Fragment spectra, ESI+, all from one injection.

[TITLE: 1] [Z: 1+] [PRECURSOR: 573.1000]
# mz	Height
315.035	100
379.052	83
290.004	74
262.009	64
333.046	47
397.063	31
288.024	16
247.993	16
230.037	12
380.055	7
Unknown. Retention time: 163 s.

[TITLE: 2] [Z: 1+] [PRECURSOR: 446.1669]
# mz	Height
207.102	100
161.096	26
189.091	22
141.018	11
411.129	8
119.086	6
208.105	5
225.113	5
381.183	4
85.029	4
C19H28NO11+; most likely C19H24O11 as [M+NH4]+. No structure assigned. (p = 0.95). Retention time: 139 s.
Fragment ions: 119.086 C9H11+; 141.018 C6H5O4+; 161.096 C11H13O+; 189.091 C12H13O2+; 207.102 C12H15O3+; 225.113 C12H17O4+; 411.129 C19H23O10+ loss of H2O + NH3

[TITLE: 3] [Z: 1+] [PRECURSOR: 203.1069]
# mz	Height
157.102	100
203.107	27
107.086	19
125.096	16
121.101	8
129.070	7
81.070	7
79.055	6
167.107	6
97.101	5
Ion formula C13H15O2+; adduct and structure open. (p = 0.99). Retention time: 148 s.
Fragment ions: 79.055 C6H7+ loss of C7H8O2; 81.070 C6H9+ loss of C7H6O2; 107.086 C8H11+ loss of C5H4O2; 121.101 C9H13+ loss of C4H2O2; 129.070 C10H9+ loss of C3H6O2; 157.102 C12H13+ loss of CH2O2; 203.107 C13H15O2+ (precursor)

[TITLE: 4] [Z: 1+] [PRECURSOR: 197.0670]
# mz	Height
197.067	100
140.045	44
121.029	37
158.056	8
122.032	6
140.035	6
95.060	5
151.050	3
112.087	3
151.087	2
C7H9N4O3+; most likely C7H8N4O3 as [M+H]+. No structure assigned. Class: Imidazopyrimidines. (p = 0.98). Retention time: 57 s.
Chance of each structure for C7H8N4O3 [M+H]+: 1,7-dimethyluric acid, Cn1c(=O)[nH]c2[nH]c(=O)n(C)c2c1=O (37%); 1,3-dimethyluric acid, Cn1c(=O)c2[nH]c(=O)[nH]c2n(C)c1=O (5%); 1,9-dimethyluric acid, Cn1c(=O)[nH]c2c([nH]c(=O)n2C)c1=O (4%); other (54%)
Fragment ions: 95.060 C5H7N2+ loss of C2H2N2O3; 140.035 C6H6NO3+ loss of CH3N3; 140.045 C5H6N3O2+ loss of C2H3NO; 158.056 C5H8N3O3+ loss of C2HN; 197.067 C7H9N4O3+ (precursor)

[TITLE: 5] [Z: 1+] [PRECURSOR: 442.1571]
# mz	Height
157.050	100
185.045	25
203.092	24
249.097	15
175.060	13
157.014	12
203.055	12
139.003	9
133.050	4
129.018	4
C16H28NO13+; most likely C16H24O13 as [M+NH4]+. No structure assigned. (p = 1.00). Retention time: 115 s.
Fragment ions: 129.018 C5H5O4+; 133.050 C5H9O4+; 157.014 C6H5O5+; 157.050 C7H9O4+; 175.060 C7H11O5+; 185.045 C8H9O5+; 203.055 C8H11O6+; 203.092 C9H15O5+; 249.097 C10H17O7+ loss of C6H11NO6

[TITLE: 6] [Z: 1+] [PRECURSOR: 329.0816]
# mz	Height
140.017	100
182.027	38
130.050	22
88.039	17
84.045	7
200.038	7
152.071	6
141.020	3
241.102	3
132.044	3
C13H17N2O6S+; most likely C13H16N2O6S as [M+H]+. No structure assigned. Class: Carboxylic acids and derivatives. (p = 0.95). Retention time: 46 s.
Chance of each structure for C13H16N2O6S [M+H]+: CC(=O)Nc1ccc(O)c(S(=O)CC(NC(C)=O)C(=O)O)c1 (in silico) (14%); other (86%)
Fragment ions: 84.045 C4H6NO+; 88.039 C3H6NO2+; 130.050 C5H8NO3+ loss of C8H9NO3S; 140.017 C6H6NOS+ loss of C7H11NO5; 152.071 C8H10NO2+ loss of C5H7NO4S; 182.027 C8H8NO2S+ loss of C5H9NO4; 200.038 C8H10NO3S+ loss of C5H7NO3

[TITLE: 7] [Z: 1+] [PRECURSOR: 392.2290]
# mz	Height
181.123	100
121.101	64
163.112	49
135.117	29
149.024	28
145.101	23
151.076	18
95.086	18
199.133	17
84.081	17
C18H34NO8+; most likely C18H30O8 as [M+NH4]+. No structure assigned. (p = 0.96). Retention time: 164 s.
Fragment ions: 95.086 C7H11+; 121.101 C9H13+; 135.117 C10H15+; 145.101 C11H13+; 149.024 C8H5O3+; 151.076 C9H11O2+; 163.112 C11H15O+; 181.123 C11H17O2+; 199.133 C11H19O3+ loss of C7H15NO5

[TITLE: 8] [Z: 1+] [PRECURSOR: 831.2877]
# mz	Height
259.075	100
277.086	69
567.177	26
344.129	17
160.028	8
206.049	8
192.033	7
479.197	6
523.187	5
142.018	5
No confident match or formula. Retention time: 102 s.

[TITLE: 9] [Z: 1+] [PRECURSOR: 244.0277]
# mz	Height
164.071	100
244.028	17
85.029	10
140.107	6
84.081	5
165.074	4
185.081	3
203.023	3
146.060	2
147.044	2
C9H10NO5S+ fits the precursor and fragments; [M+H]+ of C9H9NO5S. Structure not assigned. Retention time: 55 s.
Fragment ions: 85.029 C4H5O2+ loss of C5H5NO3S; 164.071 C9H10NO2+ loss of SO3; 244.028 C9H10NO5S+ (precursor)

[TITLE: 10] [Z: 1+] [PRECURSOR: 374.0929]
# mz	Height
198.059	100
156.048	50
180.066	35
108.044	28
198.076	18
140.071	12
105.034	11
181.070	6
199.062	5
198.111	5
C15H20NO8S+; most likely C15H19NO8S as [M+H]+. No structure assigned. Class: Organooxygen compounds. (p = 0.95). Retention time: 80 s.
Chance of each structure for C15H19NO8S [M+H]+: CSc1cc(NC(C)=O)ccc1OC1OC(C(=O)O)C(O)C(O)C1O (45%); CSc1cc(OC2OC(C(=O)O)C(O)C(O)C2O)ccc1NC(C)=O (in silico) (3%); other (52%)
Fragment ions: 105.034 C7H5O+; 108.044 C6H6NO+; 140.071 C7H10NO2+; 156.048 C7H10NOS+; 180.066 C9H10NO3+ loss of C6H10O5S; 198.059 C9H12NO2S+ loss of C6H8O6; 198.076 C9H12NO4+ loss of C6H8O4S

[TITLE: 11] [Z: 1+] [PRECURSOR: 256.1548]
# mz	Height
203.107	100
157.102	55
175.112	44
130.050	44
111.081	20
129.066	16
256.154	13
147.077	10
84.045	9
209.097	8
Ion formula C13H22NO4+; adduct and structure open. (p = 1.00). Retention time: 147 s.
Fragment ions: 111.081 C7H11O+ loss of C6H11NO3; 157.102 C12H13+ loss of CH9NO4; 175.112 C12H15O+ loss of CH7NO3; 203.107 C13H15O2+ loss of 2 H2O + NH3; 256.154 C13H22NO4+ (precursor)

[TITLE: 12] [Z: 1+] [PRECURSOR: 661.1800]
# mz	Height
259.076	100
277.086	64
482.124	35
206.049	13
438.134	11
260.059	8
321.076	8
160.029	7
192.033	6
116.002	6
Unassigned. Retention time: 98 s.

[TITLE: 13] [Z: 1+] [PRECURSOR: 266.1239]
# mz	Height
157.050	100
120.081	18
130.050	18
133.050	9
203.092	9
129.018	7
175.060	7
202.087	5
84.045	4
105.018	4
C10H20NO7+; most likely C10H16O7 as [M+NH4]+. No structure assigned. Class: Carboxylic acids and derivatives. (p = 0.92). Retention time: 141 s.
Chance of each structure for C10H16O7 [M+NH4]+: CCOC(=O)CC(O)(CC(=O)OCC)C(=O)O (23%); 5-ethoxy-3-ethoxycarbonyl-3-hydroxy-5-oxopentanoic acid, CCOC(=O)CC(O)(CC(=O)O)C(=O)OCC (18%); 2-ethoxy-3-(2-ethoxy-2-oxoethyl)butanedioic acid, CCOC(=O)CC(C(=O)O)C(OCC)C(=O)O (4%); 2-ethoxy-2-(2-ethoxy-2-oxoethyl)butanedioic acid, CCOC(=O)CC(CC(=O)O)(OCC)C(=O)O (3%); other (52%)
Fragment ions: 129.018 C5H5O4+ loss of C5H15NO3; 133.050 C5H9O4+ loss of C5H11NO3; 157.050 C7H9O4+ loss of C3H11NO3; 175.060 C7H11O5+ loss of C3H9NO2; 203.092 C9H15O5+ loss of CH5NO2

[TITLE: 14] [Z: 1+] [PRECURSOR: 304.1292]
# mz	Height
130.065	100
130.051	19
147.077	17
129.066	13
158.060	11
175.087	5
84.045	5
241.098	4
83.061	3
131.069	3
Ion formula C15H18N3O4+; adduct and structure open. Class: Carboxylic acids and derivatives. (p = 1.00). Retention time: 113 s.
Fragment ions: 84.045 C4H6NO+; 129.066 C5H9N2O2+ loss of C10H9NO2; 130.051 C5H8NO3+ loss of C10H10N2O; 130.065 C9H8N+ loss of C6H10N2O4; 147.077 C5H11N2O3+ loss of C10H7NO; 158.060 C10H8NO+ loss of C5H10N2O3; 175.087 C10H11N2O+ loss of C5H7NO3; 241.098 C14H13N2O2+ loss of CH5NO2

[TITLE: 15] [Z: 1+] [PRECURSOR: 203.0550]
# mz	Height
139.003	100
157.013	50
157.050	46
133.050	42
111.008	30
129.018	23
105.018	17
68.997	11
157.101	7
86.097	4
Ion formula C8H11O6+; adduct and structure open. (p = 1.00). Retention time: 132 s.
Fragment ions: 68.997 C3HO2+ loss of C5H10O4; 105.018 C3H5O4+ loss of C5H6O2; 111.008 C5H3O3+ loss of C3H8O3; 129.018 C5H5O4+ loss of C3H6O2; 133.050 C5H9O4+ loss of C3H2O2; 157.013 C6H5O5+ loss of C2H6O; 157.050 C7H9O4+ loss of CH2O2

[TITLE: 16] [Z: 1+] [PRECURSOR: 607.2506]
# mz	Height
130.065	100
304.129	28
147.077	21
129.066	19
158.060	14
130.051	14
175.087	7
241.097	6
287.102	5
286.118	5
Ion formula C30H35N6O8+; adduct and structure open. Class: Carboxylic acids and derivatives. (p = 0.99). Retention time: 117 s.
Chance of each structure for C15H17N3O4 [2M+H]+: indol-3-ylacetylglutamine, NC(=O)CCC(NC(=O)Cc1c[nH]c2ccccc12)C(=O)O (30%); NC(=O)CCC(NC(=O)Cc1cc2ccccc2[nH]1)C(=O)O (10%); other (60%)
Fragment ions: 129.066 C5H9N2O2+; 130.051 C5H8NO3+; 130.065 C9H8N+; 147.077 C5H11N2O3+; 158.060 C10H8NO+; 175.087 C10H11N2O+; 241.097 C14H13N2O2+; 286.118 C15H16N3O3+; 304.129 C15H18N3O4+

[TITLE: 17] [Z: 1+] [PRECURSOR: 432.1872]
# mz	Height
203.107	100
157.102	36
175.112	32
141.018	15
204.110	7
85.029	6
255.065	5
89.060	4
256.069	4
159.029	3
C19H30NO10+; most likely C19H26O10 as [M+NH4]+. No structure assigned. (p = 0.97). Retention time: 129 s.
Fragment ions: 85.029 C4H5O2+; 141.018 C6H5O4+; 157.102 C12H13+; 175.112 C12H15O+; 203.107 C13H15O2+

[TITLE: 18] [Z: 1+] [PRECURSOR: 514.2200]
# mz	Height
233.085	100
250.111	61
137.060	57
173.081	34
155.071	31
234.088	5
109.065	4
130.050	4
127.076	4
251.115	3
No annotation. Retention time: 92 s.

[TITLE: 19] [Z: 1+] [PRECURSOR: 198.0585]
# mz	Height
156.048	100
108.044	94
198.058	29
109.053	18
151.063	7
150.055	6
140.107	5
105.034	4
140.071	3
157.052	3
Ion formula C9H12NO2S+; adduct and structure open. (p = 1.00). Retention time: 73 s.
Fragment ions: 105.034 C7H5O+ loss of C2H7NOS; 108.044 C6H6NO+ loss of C3H6OS; 109.053 C6H7NO+•; 150.055 C8H8NO2+ loss of CH4S; 156.048 C7H10NOS+ loss of C2H2O; 198.058 C9H12NO2S+ (precursor)

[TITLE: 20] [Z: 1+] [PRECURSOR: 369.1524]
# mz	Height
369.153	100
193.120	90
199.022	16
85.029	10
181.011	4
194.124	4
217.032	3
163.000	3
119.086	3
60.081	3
C16H26NaO8+; most likely C16H26O8 as [M+Na]+. No structure assigned. (p = 0.93). Retention time: 162 s.
Fragment ions: 85.029 C4H5O2+; 181.011 C6H6NaO5+ loss of C10H20O3; 193.120 C10H18NaO2+ loss of C6H8O6; 199.022 C6H8NaO6+ loss of C10H18O2; 369.153 C16H26NaO8+ (precursor)

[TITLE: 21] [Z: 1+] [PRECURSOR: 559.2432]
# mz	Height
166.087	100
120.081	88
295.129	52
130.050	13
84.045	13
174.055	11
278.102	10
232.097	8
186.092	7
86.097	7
Ion C33H36FN2O3S+; neutral C33H35FN2O3S, RDBE 17; structure open. Retention time: 95 s.
Fragment ions: 84.045 C4H6NO+; 86.097 C5H12N+; 120.081 C8H10N+; 130.050 C5H8NO3+; 166.087 C9H12NO2+; 174.055 C10H8NO2+; 186.092 C12H12NO+; 232.097 C13H14NO3+; 278.102 C15H17FNOS+; 295.129 C15H20FN2OS+

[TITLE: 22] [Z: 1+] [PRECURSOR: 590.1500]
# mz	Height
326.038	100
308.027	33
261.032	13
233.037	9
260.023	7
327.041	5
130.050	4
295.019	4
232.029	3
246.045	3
Unknown. Retention time: 90 s.

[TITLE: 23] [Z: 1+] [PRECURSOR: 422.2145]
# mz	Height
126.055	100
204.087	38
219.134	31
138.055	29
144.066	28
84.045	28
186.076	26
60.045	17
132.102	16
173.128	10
C17H32N3O9+; most likely C17H31N3O9 as [M+H]+. No structure assigned. (p = 0.95). Retention time: 42 s.
Chance of each structure for C17H31N3O9 [M+H]+: CC(=O)NC1C(OCC(N)C(=O)NC(CC(C)C)C(=O)O)OC(CO)C(O)C1O (in silico) (6%); CCC(C)C(NC(=O)C(N)COC1OC(CO)C(O)C(O)C1NC(C)=O)C(=O)O (in silico) (4%); other (90%)
Fragment ions: 60.045 C2H6NO+; 84.045 C4H6NO+; 126.055 C6H8NO2+; 132.102 C6H14NO2+; 138.055 C7H8NO2+; 144.066 C6H10NO3+; 173.128 C8H17N2O2+; 186.076 C8H12NO4+; 204.087 C8H14NO5+; 219.134 C9H19N2O4+

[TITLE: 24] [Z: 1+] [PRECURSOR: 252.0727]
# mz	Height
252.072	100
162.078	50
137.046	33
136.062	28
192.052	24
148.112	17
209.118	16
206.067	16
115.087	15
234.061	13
C9H10N5O4+; most likely C9H9N5O4 as [M+H]+. No structure assigned. Class: Carboxylic acids and derivatives. (p = 0.99). Retention time: 46 s.
Chance of each structure for C9H9N5O4 [M+H]+: 2-(9H-purin-6-ylamino)butanedioic acid, O=C(O)CC(Nc1ncnc2[nH]cnc12)C(=O)O (45%); O=C(O)CC(N=c1ncnc2[nH][nH]cc1-2)C(=O)O (in silico) (3%); other (52%)
Fragment ions: 136.062 C5H6N5+ loss of C4H4O4; 137.046 C5H5N4O+ loss of C4H5NO3; 162.078 C7H8N5+ loss of C2H2O4; 192.052 C7H6N5O2+ loss of C2H4O2; 206.067 C8H8N5O2+ loss of CH2O2; 252.072 C9H10N5O4+ (precursor)

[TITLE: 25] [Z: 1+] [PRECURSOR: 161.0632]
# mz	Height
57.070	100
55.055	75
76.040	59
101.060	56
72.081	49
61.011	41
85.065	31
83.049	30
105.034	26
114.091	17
Ion formula C7H13O2S+; adduct and structure open. This ion alone may not settle the call. (p = 0.94). Retention time: 57 s.
Fragment ions: 55.055 C4H7+ loss of C3H6O2S; 57.070 C4H9+ loss of C3H4O2S; 61.011 C2H5S+ loss of C5H8O2; 83.049 C5H7O+ loss of C2H6OS; 85.065 C5H9O+ loss of C2H4OS; 101.060 C5H9O2+ loss of C2H4S

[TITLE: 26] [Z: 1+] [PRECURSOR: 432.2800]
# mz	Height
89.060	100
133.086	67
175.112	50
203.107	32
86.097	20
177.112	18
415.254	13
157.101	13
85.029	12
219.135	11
Ion formula C18H42NO10+; adduct and structure open. This ion alone may not settle the call. (p = 0.91). Retention time: 126 s.
Fragment ions: 85.029 C4H5O2+; 89.060 C4H9O2+; 133.086 C6H13O3+; 157.101 C12H13+; 175.112 C12H15O+; 177.112 C8H17O4+; 203.107 C13H15O2+; 415.254 C18H39O10+ loss of NH3

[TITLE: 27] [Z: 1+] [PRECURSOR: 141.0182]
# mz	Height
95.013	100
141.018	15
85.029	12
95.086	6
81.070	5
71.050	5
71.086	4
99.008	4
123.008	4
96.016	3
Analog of Phloroglucinol (Oc1cc(O)cc(O)c1); mass difference +13.9793, +O -H2. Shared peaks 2, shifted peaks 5. Likely C6H4O4, observed as [M+H]+. The scaffold is a hypothesis. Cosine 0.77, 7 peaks. Retention time: 165 s.
Fragment ions: 85.029 C4H5O2+ loss of C2O2; 95.013 C5H3O2+ loss of CH2O2; 141.018 C6H5O4+ (precursor)

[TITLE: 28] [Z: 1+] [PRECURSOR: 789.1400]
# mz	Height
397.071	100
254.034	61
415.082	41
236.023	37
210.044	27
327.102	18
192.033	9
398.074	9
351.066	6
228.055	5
Unknown. Retention time: 79 s.

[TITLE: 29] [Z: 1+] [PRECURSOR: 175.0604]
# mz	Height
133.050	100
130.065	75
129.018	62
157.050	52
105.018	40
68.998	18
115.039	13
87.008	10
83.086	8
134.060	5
C7H11O5+; most likely C7H10O5 as [M+H]+. No structure assigned. (p = 0.97). Retention time: 141 s.
Fragment ions: 68.998 C3HO2+ loss of C4H10O3; 87.008 C3H3O3+ loss of C4H8O2; 105.018 C3H5O4+ loss of C4H6O; 115.039 C5H7O3+ loss of C2H4O2; 129.018 C5H5O4+ loss of C2H6O; 133.050 C5H9O4+ loss of C2H2O; 157.050 C7H9O4+ loss of H2O

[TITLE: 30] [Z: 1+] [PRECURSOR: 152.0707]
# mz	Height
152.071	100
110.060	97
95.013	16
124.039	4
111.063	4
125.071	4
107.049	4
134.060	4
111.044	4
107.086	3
[M+H]+ of C8H9NO2. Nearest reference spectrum Acetaminophen, CC(=O)Nc1ccc(O)cc1; the fit is partial, so an isomer is as likely. Ambiguous: 2-Acetamidophenol (CC(=O)Nc1ccccc1O) fits too. Class: Phenols. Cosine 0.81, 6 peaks. Retention time: 42 s.
Fragment ions: 110.060 C6H8NO+ loss of C2H2O; 111.044 C6H7O2+ loss of C2H3N; 134.060 C8H8NO+ loss of H2O; 152.071 C8H10NO2+ (precursor)

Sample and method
Species: Homo sapiens
Acquired on: Q Exactive
Clinical group: healthy
Extract: methanol
Method: C18 positive ESI, Q Exactive
Material: urine
Data set: Amerindians UrbanizationGradient
